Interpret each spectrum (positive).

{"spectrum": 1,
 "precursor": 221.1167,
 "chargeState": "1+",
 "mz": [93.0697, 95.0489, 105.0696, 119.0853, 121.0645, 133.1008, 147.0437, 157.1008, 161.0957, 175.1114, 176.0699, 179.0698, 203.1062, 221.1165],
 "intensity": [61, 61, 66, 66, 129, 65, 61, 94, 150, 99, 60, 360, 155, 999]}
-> The ion is C13H17O3+. Confidence 1.00. Retention 2.1 min.
Peak assignments: 93.0697 C7H9+; 95.0489 C6H7O+; 105.0696 C8H9+; 119.0853 C9H11+; 121.0645 C8H9O+; 133.1008 C10H13+ (loss of C3H4O3); 147.0437 C9H7O2+ (loss of C4H10O); 157.1008 C12H13+ (loss of CH2O2 + H2O); 161.0957 C11H13O+ (loss of C2H4O2); 175.1114 C12H15O+ (loss of CH2O2); 179.0698 C10H11O3+ (loss of C3H6); 203.1062 C13H15O2+ (loss of H2O); 221.1165 C13H17O3+ precursor

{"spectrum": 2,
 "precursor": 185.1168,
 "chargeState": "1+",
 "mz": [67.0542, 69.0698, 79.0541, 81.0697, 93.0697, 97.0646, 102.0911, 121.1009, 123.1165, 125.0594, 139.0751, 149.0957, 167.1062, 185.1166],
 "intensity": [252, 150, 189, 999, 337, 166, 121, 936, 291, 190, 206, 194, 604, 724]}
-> Likely formula C10H16O3 ([M+H]+, ion C10H17O3+). Confidence 0.93. Retention 2.1 min.
Peak assignments: 67.0542 C5H7+; 69.0698 C5H9+; 79.0541 C6H7+; 81.0697 C6H9+; 93.0697 C7H9+ (loss of C3H8O3); 97.0646 C6H9O+ (loss of C4H8O2); 123.1165 C9H15+ (loss of CH2O3); 125.0594 C7H9O2+ (loss of C3H8O); 139.0751 C8H11O2+ (loss of C2H6O); 149.0957 C10H13O+ (loss of 2 H2O); 167.1062 C10H15O2+ (loss of H2O); 185.1166 C10H17O3+ precursor

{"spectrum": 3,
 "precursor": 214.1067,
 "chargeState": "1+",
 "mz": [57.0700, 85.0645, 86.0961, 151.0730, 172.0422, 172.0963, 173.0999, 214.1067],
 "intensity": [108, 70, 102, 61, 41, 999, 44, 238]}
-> The ion is C10H16NO4+. Confidence 1.00. Retention 2.1 min.
Peak assignments: 57.0700 C4H9+; 85.0645 C5H9O+; 86.0961 C5H12N+; 172.0963 C8H14NO3+ (loss of C2H2O); 214.1067 C10H16NO4+ precursor

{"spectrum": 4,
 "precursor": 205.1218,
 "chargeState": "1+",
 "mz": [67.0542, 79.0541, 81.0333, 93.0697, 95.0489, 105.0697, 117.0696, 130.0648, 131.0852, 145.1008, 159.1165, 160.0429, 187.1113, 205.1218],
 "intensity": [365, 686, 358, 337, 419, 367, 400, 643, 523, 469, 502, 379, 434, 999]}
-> The ion is C13H17O2+. Confidence 0.99. Retention 2.2 min.
Peak assignments: 67.0542 C5H7+; 79.0541 C6H7+; 81.0333 C5H5O+; 93.0697 C7H9+; 95.0489 C6H7O+; 105.0697 C8H9+; 117.0696 C9H9+ (loss of C4H8O2); 131.0852 C10H11+ (loss of C3H6O2); 145.1008 C11H13+ (loss of C2H4O2); 159.1165 C12H15+ (loss of CH2O2); 187.1113 C13H15O+ (loss of H2O); 205.1218 C13H17O2+ precursor

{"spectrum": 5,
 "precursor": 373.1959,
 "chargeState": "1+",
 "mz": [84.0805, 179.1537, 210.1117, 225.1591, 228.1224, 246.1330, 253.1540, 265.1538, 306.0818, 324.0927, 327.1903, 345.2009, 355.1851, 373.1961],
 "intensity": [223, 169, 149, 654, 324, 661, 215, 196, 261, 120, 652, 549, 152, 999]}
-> The ion is C17H29N2O7+. Confidence 0.99. Retention 2.2 min.
Peak assignments: 84.0805 C5H10N+; 179.1537 C11H19N2+; 210.1117 C11H16NO3+; 225.1591 C12H21N2O2+; 228.1224 C11H18NO4+; 246.1330 C11H20NO5+; 253.1540 C13H21N2O3+; 265.1538 C14H21N2O3+; 327.1903 C16H27N2O5+ (loss of CH2O2); 345.2009 C16H29N2O6+ (loss of CO); 355.1851 C17H27N2O6+ (loss of H2O); 373.1961 C17H29N2O7+ precursor

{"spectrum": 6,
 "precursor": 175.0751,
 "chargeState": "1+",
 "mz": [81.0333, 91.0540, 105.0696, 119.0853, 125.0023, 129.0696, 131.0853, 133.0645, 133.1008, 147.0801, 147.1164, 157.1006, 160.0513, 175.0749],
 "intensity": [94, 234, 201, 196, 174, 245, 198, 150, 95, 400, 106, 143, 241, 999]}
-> Precursor ion composition C11H11O2+; no structure assigned. Retention 2.2 min.
Peak assignments: 81.0333 C5H5O+ (loss of C6H6O); 91.0540 C7H7+ (loss of C4H4O2); 105.0696 C8H9+ (loss of C3H2O2); 119.0853 C9H11+ (loss of C2O2); 129.0696 C10H9+ (loss of CH2O2); 131.0853 C10H11+ (loss of CO2); 133.0645 C9H9O+ (loss of C2H2O); 147.0801 C10H11O+ (loss of CO); 160.0513 C10H8O2+•; 175.0749 C11H11O2+ precursor

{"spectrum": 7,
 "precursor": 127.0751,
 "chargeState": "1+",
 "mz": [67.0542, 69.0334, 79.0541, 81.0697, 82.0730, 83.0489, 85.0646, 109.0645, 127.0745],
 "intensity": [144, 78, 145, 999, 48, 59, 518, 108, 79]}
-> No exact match. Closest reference: Benzyl alcohol, OCc1ccccc1 ([M+H]+ 109.0648), shifted by +18.0106 (+H2O). (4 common, 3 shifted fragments) Ion formula C7H11O2+. Probably water added: a hydrated form, or a less dehydrated ion of the same compound; the site is not known. The link is tentative. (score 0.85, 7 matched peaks). Retention 2.2 min.
Peak assignments: 67.0542 C5H7+ (loss of C2H4O2); 79.0541 C6H7+ (loss of CH4O2); 81.0697 C6H9+ (loss of CH2O2); 83.0489 C5H7O+ (loss of C2H4O); 85.0646 C5H9O+ (loss of C2H2O); 109.0645 C7H9O+ (loss of H2O); 127.0745 C7H11O2+ precursor

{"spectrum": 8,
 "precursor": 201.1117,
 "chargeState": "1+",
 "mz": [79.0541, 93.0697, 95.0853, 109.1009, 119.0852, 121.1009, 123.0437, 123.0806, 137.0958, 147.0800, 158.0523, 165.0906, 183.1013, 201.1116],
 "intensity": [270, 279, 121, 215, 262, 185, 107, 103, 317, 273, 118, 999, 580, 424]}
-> Likely formula C10H16O4 ([M+H]+, ion C10H17O4+). Confidence 0.94. Retention 2.2 min.
Peak assignments: 79.0541 C6H7+; 93.0697 C7H9+; 95.0853 C7H11+; 109.1009 C8H13+ (loss of C2H4O4); 119.0852 C9H11+ (loss of CH6O4); 123.0437 C7H7O2+ (loss of C3H10O2); 123.0806 C8H11O+ (loss of C2H6O3); 137.0958 C9H13O+ (loss of CH2O2 + H2O); 147.0800 C10H11O+ (loss of 3 H2O); 165.0906 C10H13O2+ (loss of 2 H2O); 183.1013 C10H15O3+ (loss of H2O); 201.1116 C10H17O4+ precursor

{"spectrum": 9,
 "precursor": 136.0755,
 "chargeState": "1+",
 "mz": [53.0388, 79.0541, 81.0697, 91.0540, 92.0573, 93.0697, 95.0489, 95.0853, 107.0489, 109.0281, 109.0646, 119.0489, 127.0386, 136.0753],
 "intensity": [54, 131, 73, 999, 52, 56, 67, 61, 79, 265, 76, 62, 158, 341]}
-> The ion is C8H10NO+. Confidence 1.00. Retention 2.2 min.
Peak assignments: 53.0388 C4H5+ (loss of C4H5NO); 79.0541 C6H7+ (loss of C2H3NO); 81.0697 C6H9+ (loss of C2HNO); 91.0540 C7H7+ (loss of CH3NO); 93.0697 C7H9+ (loss of HNCO); 95.0489 C6H7O+ (loss of C2H3N); 107.0489 C7H7O+ (loss of CH3N); 109.0646 C7H9O+ (loss of HCN); 119.0489 C8H7O+ (loss of NH3); 136.0753 C8H10NO+ precursor

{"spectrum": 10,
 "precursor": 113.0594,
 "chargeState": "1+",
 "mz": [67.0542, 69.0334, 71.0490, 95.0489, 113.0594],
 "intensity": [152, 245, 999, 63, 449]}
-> The ion is C6H9O2+. Confidence 1.00. Retention 2.2 min.
Peak assignments: 67.0542 C5H7+ (loss of CH2O2); 69.0334 C4H5O+ (loss of C2H4O); 71.0490 C4H7O+ (loss of C2H2O); 95.0489 C6H7O+ (loss of H2O); 113.0594 C6H9O2+ precursor
Chance of each structure for C6H10O3 [M+H-H2O]+: 14% (Hydroxyethyl)methacrylate, C=C(C)C(=O)OCCO; 86% something else

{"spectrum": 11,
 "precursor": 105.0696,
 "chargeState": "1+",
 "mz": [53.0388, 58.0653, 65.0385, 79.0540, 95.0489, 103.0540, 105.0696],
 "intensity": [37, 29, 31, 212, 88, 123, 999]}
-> The ion is C8H9+. Confidence 1.00. Retention 2.2 min.
Peak assignments: 53.0388 C4H5+ (loss of C4H4); 65.0385 C5H5+ (loss of C3H4); 79.0540 C6H7+ (loss of C2H2); 105.0696 C8H9+ precursor

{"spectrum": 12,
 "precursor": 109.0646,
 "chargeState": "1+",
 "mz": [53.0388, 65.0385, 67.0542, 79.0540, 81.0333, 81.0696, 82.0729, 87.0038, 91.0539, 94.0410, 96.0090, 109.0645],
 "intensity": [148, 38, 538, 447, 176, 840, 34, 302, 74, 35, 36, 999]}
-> The ion is C7H9O+. Confidence 1.00. Retention 2.2 min.
Peak assignments: 53.0388 C4H5+ (loss of C3H4O); 65.0385 C5H5+ (loss of C2H4O); 67.0542 C5H7+ (loss of C2H2O); 79.0540 C6H7+ (loss of CH2O); 81.0333 C5H5O+ (loss of C2H4); 81.0696 C6H9+ (loss of CO); 91.0539 C7H7+ (loss of H2O); 109.0645 C7H9O+ precursor

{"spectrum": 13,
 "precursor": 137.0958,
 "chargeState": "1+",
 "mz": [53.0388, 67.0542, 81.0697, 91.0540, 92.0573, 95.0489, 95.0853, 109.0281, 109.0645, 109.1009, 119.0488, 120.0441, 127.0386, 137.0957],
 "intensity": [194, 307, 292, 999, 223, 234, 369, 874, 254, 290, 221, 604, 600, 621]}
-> The ion is C9H13O+. Confidence 0.96. Retention 2.3 min.
Peak assignments: 53.0388 C4H5+ (loss of C5H8O); 67.0542 C5H7+ (loss of C4H6O); 81.0697 C6H9+ (loss of C3H4O); 91.0540 C7H7+ (loss of C2H6O); 95.0489 C6H7O+ (loss of C3H6); 95.0853 C7H11+ (loss of C2H2O); 109.0645 C7H9O+ (loss of C2H4); 109.1009 C8H13+ (loss of CO); 137.0957 C9H13O+ precursor

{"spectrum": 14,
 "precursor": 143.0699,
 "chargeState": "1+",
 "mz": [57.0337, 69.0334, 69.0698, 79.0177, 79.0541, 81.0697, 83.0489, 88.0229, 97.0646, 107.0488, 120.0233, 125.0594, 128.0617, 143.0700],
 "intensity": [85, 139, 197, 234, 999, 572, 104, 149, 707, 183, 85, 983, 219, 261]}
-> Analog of Terrein (CCCC1CC(=O)C(=O)C1=O); mass difference -12.0000, -C. (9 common, 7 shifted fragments) That gives C7H10O3 ([M+H]+). The scaffold is a hypothesis. Retention 2.3 min.
Peak assignments: 57.0337 C3H5O+ (loss of C4H6O2); 69.0334 C4H5O+ (loss of C3H6O2); 69.0698 C5H9+ (loss of C2H2O3); 79.0541 C6H7+ (loss of CH2O2 + H2O); 81.0697 C6H9+ (loss of CH2O3); 83.0489 C5H7O+ (loss of C2H4O2); 97.0646 C6H9O+ (loss of CH2O2); 107.0488 C7H7O+ (loss of 2 H2O); 125.0594 C7H9O2+ (loss of H2O); 143.0700 C7H11O3+ precursor

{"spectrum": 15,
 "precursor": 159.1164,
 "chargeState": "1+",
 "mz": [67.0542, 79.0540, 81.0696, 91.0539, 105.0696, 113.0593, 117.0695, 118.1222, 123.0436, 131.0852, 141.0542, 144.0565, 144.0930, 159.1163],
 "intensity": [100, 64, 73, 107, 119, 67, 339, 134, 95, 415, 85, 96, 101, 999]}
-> The ion is C12H15+. Confidence 1.00. Retention 2.3 min.
Peak assignments: 67.0542 C5H7+ (loss of C7H8); 79.0540 C6H7+ (loss of C6H8); 81.0696 C6H9+ (loss of C6H6); 91.0539 C7H7+ (loss of C5H8); 105.0696 C8H9+ (loss of C4H6); 117.0695 C9H9+ (loss of C3H6); 131.0852 C10H11+ (loss of C2H4); 144.0930 C11H12+•; 159.1163 C12H15+ precursor

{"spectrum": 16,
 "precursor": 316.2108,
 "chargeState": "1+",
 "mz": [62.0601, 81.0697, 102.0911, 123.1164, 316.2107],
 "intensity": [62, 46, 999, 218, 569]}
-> Likely formula C16H29NO5 ([M+H]+, ion C16H30NO5+). Class: Fatty Acyls. Confidence 0.92. Retention 2.3 min.
Peak assignments: 62.0601 C2H8NO+; 81.0697 C6H9+; 102.0911 C5H12NO+; 123.1164 C9H15+; 316.2107 C16H30NO5+ precursor
Chance of each structure for C16H29NO5 [M+H]+: 11% COC(=O)CCC(=O)OCCN1C(C)(C)CC(O)CC1(C)C; 3% CC1(C)CC(OC(=O)CCCC(=O)O)CC(C)(C)N1CCO (in silico); 3% COC(=O)CCC(=O)OC1CC(C)(C)N(CCO)C(C)(C)C1 (in silico); 83% something else

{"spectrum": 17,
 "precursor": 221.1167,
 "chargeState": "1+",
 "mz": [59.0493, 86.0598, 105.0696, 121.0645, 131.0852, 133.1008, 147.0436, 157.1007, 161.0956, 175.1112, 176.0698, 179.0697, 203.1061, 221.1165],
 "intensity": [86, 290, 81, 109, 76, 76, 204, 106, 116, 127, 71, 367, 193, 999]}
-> The ion is C13H17O3+. Confidence 1.00. Retention 2.3 min.
Peak assignments: 59.0493 C3H7O+; 105.0696 C8H9+; 121.0645 C8H9O+; 131.0852 C10H11+ (loss of C3H6O3); 133.1008 C10H13+ (loss of C3H4O3); 147.0436 C9H7O2+ (loss of C4H10O); 157.1007 C12H13+ (loss of CH2O2 + H2O); 161.0956 C11H13O+ (loss of C2H4O2); 175.1112 C12H15O+ (loss of CH2O2); 179.0697 C10H11O3+ (loss of C3H6); 203.1061 C13H15O2+ (loss of H2O); 221.1165 C13H17O3+ precursor

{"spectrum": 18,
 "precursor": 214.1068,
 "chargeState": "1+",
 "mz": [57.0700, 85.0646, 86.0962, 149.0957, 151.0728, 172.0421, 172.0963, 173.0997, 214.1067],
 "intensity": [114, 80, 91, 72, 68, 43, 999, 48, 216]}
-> The ion is C10H16NO4+. Confidence 1.00. Retention 2.3 min.
Peak assignments: 57.0700 C4H9+; 85.0646 C5H9O+; 86.0962 C5H12N+; 172.0963 C8H14NO3+ (loss of C2H2O); 214.1067 C10H16NO4+ precursor

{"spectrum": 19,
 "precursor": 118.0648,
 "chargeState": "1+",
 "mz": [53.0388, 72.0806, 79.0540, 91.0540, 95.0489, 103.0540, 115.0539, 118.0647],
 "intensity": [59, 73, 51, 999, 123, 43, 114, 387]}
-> The ion is C8H8N+. Confidence 1.00. Retention 2.3 min.
Peak assignments: 53.0388 C4H5+ (loss of C4H3N); 79.0540 C6H7+ (loss of C2HN); 91.0540 C7H7+ (loss of HCN); 118.0647 C8H8N+ precursor

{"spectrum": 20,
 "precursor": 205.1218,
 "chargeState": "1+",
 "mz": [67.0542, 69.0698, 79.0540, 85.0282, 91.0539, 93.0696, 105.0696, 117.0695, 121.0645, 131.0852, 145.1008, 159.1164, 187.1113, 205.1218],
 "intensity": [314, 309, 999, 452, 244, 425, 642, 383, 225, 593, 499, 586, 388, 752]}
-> The ion is C13H17O2+. Confidence 1.00. Retention 2.3 min.
Peak assignments: 67.0542 C5H7+; 69.0698 C5H9+; 79.0540 C6H7+; 85.0282 C4H5O2+; 91.0539 C7H7+; 93.0696 C7H9+; 105.0696 C8H9+; 117.0695 C9H9+ (loss of C4H8O2); 121.0645 C8H9O+ (loss of C5H8O); 131.0852 C10H11+ (loss of C3H6O2); 145.1008 C11H13+ (loss of C2H4O2); 159.1164 C12H15+ (loss of CH2O2); 187.1113 C13H15O+ (loss of H2O); 205.1218 C13H17O2+ precursor
Chance of each structure for C13H18O3 [M+H-H2O]+: 9% Harzianolide, CC=CC=CCC1=C(CC(C)O)C(=O)OC1; 4% CC12C=CC3(OO1)C(C)(C)CC=CC3(C)O2; 87% something else

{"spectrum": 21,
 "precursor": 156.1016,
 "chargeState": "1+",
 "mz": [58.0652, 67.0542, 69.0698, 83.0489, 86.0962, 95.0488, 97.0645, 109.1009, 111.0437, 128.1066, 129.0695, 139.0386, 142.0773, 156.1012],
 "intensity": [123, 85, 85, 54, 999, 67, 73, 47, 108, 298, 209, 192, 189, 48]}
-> The ion is C8H14NO2+. Confidence 1.00. Retention 2.4 min.
Peak assignments: 58.0652 C3H8N+ (loss of C5H6O2); 67.0542 C5H7+ (loss of C3H7NO2); 69.0698 C5H9+ (loss of C3H5NO2); 83.0489 C5H7O+ (loss of C3H7NO); 86.0962 C5H12N+ (loss of C3H2O2); 95.0488 C6H7O+ (loss of C2H7NO); 97.0645 C6H9O+ (loss of C2H5NO); 111.0437 C6H7O2+ (loss of C2H7N); 128.1066 C7H14NO+ (loss of CO); 156.1012 C8H14NO2+ precursor

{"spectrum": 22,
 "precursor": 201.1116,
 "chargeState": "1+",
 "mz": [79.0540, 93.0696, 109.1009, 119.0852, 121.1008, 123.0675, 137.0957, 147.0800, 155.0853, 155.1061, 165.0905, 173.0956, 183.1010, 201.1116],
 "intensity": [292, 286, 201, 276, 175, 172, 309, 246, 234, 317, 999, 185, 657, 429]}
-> The ion is C10H17O4+. Confidence 1.00. Retention 2.4 min.
Peak assignments: 79.0540 C6H7+; 93.0696 C7H9+; 109.1009 C8H13+ (loss of C2H4O4); 119.0852 C9H11+ (loss of CH6O4); 137.0957 C9H13O+ (loss of CH2O2 + H2O); 147.0800 C10H11O+ (loss of 3 H2O); 155.1061 C9H15O2+ (loss of CH2O2); 165.0905 C10H13O2+ (loss of 2 H2O); 183.1010 C10H15O3+ (loss of H2O); 201.1116 C10H17O4+ precursor

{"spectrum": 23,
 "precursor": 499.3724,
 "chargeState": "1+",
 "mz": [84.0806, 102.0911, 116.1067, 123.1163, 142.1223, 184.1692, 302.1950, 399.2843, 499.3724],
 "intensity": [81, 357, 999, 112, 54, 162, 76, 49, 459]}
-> Likely formula C27H50N2O6 ([M+H]+, ion C27H51N2O6+). Confidence 0.97. Retention 2.4 min.
Peak assignments: 84.0806 C5H10N+; 102.0911 C5H12NO+; 116.1067 C6H14NO+; 123.1163 C9H15+; 142.1223 C8H16NO+; 184.1692 C11H22NO+; 302.1950 C15H28NO5+; 399.2843 C21H39N2O5+; 499.3724 C27H51N2O6+ precursor

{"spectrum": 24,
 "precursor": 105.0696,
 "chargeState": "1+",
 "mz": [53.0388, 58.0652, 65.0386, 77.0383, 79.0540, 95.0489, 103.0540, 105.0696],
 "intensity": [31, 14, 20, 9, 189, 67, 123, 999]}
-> The ion is C8H9+. Confidence 1.00. Retention 2.4 min.
Peak assignments: 53.0388 C4H5+ (loss of C4H4); 65.0386 C5H5+ (loss of C3H4); 77.0383 C6H5+ (loss of C2H4); 79.0540 C6H7+ (loss of C2H2); 105.0696 C8H9+ precursor

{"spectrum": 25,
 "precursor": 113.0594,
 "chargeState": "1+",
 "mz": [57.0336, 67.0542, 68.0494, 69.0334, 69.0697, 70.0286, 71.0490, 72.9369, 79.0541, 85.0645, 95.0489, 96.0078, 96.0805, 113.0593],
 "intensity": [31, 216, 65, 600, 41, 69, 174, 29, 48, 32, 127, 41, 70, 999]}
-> The ion is C6H9O2+. Confidence 1.00. Retention 2.4 min.
Peak assignments: 57.0336 C3H5O+ (loss of C3H4O); 67.0542 C5H7+ (loss of CH2O2); 69.0334 C4H5O+ (loss of C2H4O); 69.0697 C5H9+ (loss of CO2); 71.0490 C4H7O+ (loss of C2H2O); 85.0645 C5H9O+ (loss of CO); 95.0489 C6H7O+ (loss of H2O); 113.0593 C6H9O2+ precursor

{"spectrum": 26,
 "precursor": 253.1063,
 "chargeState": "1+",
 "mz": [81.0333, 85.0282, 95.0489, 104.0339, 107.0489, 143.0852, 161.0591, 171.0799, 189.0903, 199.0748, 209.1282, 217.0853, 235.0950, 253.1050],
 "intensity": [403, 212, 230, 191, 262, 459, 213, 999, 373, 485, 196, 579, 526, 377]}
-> Likely formula C13H16O5 ([M+H]+, ion C13H17O5+). Confidence 0.96. Retention 2.4 min.
Peak assignments: 81.0333 C5H5O+; 85.0282 C4H5O2+; 95.0489 C6H7O+; 107.0489 C7H7O+; 143.0852 C11H11+; 161.0591 C10H9O2+ (loss of C3H8O3); 171.0799 C12H11O+ (loss of CH6O4); 189.0903 C12H13O2+ (loss of CH2O2 + H2O); 199.0748 C13H11O2+ (loss of 3 H2O); 217.0853 C13H13O3+ (loss of 2 H2O); 235.0950 C13H15O4+ (loss of H2O); 253.1050 C13H17O5+ precursor

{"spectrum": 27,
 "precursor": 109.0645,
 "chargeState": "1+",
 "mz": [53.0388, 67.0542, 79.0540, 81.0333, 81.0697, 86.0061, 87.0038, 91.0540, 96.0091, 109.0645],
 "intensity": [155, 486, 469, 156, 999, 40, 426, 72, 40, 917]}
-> The ion is C7H9O+. Confidence 1.00. Retention 2.4 min.
Peak assignments: 53.0388 C4H5+ (loss of C3H4O); 67.0542 C5H7+ (loss of C2H2O); 79.0540 C6H7+ (loss of CH2O); 81.0333 C5H5O+ (loss of C2H4); 81.0697 C6H9+ (loss of CO); 91.0540 C7H7+ (loss of H2O); 109.0645 C7H9O+ precursor

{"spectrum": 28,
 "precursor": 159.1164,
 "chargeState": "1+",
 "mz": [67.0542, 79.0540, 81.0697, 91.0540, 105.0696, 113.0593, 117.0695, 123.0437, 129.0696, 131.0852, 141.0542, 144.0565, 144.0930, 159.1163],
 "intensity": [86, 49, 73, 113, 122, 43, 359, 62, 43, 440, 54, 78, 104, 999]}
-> The ion is C12H15+. Confidence 1.00. Retention 2.5 min.
Peak assignments: 67.0542 C5H7+ (loss of C7H8); 79.0540 C6H7+ (loss of C6H8); 81.0697 C6H9+ (loss of C6H6); 91.0540 C7H7+ (loss of C5H8); 105.0696 C8H9+ (loss of C4H6); 117.0695 C9H9+ (loss of C3H6); 129.0696 C10H9+ (loss of C2H6); 131.0852 C10H11+ (loss of C2H4); 144.0930 C11H12+•; 159.1163 C12H15+ precursor

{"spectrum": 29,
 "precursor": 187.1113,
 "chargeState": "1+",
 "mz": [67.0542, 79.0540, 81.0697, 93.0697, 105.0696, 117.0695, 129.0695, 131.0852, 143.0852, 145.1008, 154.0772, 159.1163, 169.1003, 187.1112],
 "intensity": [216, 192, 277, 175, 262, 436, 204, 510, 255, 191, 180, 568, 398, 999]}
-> The ion is C13H15O+. Confidence 0.99. Retention 2.5 min.
Peak assignments: 67.0542 C5H7+; 79.0540 C6H7+; 81.0697 C6H9+; 93.0697 C7H9+ (loss of C6H6O); 105.0696 C8H9+ (loss of C5H6O); 117.0695 C9H9+ (loss of C4H6O); 129.0695 C10H9+ (loss of C3H6O); 131.0852 C10H11+ (loss of C3H4O); 143.0852 C11H11+ (loss of C2H4O); 145.1008 C11H13+ (loss of C2H2O); 154.0772 C12H10+•; 159.1163 C12H15+ (loss of CO); 169.1003 C13H13+ (loss of H2O); 187.1112 C13H15O+ precursor

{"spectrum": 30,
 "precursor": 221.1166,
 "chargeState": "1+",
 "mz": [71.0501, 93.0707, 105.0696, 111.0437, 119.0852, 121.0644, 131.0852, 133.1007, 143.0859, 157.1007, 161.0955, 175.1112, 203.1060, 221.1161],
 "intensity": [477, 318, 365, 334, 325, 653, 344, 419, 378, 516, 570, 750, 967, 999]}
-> The ion is C13H17O3+. Confidence 1.00. Retention 2.5 min.
Peak assignments: 105.0696 C8H9+; 111.0437 C6H7O2+; 119.0852 C9H11+; 121.0644 C8H9O+; 131.0852 C10H11+ (loss of C3H6O3); 133.1007 C10H13+ (loss of C3H4O3); 143.0859 C11H11+ (loss of C2H6O3); 157.1007 C12H13+ (loss of CH2O2 + H2O); 161.0955 C11H13O+ (loss of C2H4O2); 175.1112 C12H15O+ (loss of CH2O2); 203.1060 C13H15O2+ (loss of H2O); 221.1161 C13H17O3+ precursor

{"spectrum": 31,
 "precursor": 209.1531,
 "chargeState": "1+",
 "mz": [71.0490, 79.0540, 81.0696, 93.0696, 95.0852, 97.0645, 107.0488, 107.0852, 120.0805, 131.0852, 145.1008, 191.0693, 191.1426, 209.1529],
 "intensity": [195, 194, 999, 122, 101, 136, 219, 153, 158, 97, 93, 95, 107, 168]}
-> Formula only (level 4): ion C13H21O2+; adduct uncertain. Retention 2.5 min.
Peak assignments: 71.0490 C4H7O+; 79.0540 C6H7+; 81.0696 C6H9+; 93.0696 C7H9+; 95.0852 C7H11+; 97.0645 C6H9O+; 107.0488 C7H7O+; 107.0852 C8H11+; 131.0852 C10H11+ (loss of C3H10O2); 145.1008 C11H13+ (loss of C2H8O2); 191.1426 C13H19O+ (loss of H2O); 209.1529 C13H21O2+ precursor

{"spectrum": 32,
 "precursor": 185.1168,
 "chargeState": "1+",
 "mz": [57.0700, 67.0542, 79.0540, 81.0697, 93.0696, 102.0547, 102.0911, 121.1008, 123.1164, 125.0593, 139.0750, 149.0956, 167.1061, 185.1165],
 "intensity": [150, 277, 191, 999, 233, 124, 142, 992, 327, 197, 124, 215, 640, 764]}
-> Likely formula C10H16O3 ([M+H]+, ion C10H17O3+). Confidence 0.93. Retention 2.5 min.
Peak assignments: 57.0700 C4H9+; 67.0542 C5H7+; 79.0540 C6H7+; 81.0697 C6H9+; 93.0696 C7H9+ (loss of C3H8O3); 123.1164 C9H15+ (loss of CH2O3); 125.0593 C7H9O2+ (loss of C3H8O); 139.0750 C8H11O2+ (loss of C2H6O); 149.0956 C10H13O+ (loss of 2 H2O); 167.1061 C10H15O2+ (loss of H2O); 185.1165 C10H17O3+ precursor

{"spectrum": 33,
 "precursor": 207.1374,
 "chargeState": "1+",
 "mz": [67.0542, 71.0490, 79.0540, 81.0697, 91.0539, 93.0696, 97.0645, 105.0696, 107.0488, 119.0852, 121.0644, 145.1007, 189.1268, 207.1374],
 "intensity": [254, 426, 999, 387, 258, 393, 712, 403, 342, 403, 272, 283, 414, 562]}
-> The ion is C13H19O2+. Confidence 1.00. Retention 2.5 min.
Peak assignments: 67.0542 C5H7+; 71.0490 C4H7O+; 79.0540 C6H7+; 81.0697 C6H9+; 91.0539 C7H7+; 93.0696 C7H9+; 97.0645 C6H9O+; 105.0696 C8H9+; 107.0488 C7H7O+; 119.0852 C9H11+ (loss of C4H8O2); 121.0644 C8H9O+ (loss of C5H10O); 145.1007 C11H13+ (loss of C2H6O2); 189.1268 C13H17O+ (loss of H2O); 207.1374 C13H19O2+ precursor

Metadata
Source: Alternaria
Instrument: Q Exactive
Study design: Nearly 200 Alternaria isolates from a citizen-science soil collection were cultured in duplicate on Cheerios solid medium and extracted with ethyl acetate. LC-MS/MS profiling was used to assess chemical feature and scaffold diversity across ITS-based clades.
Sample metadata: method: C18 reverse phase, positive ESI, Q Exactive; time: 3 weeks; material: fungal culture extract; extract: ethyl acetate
Title: Chemical and Genetic Fungal Diversity
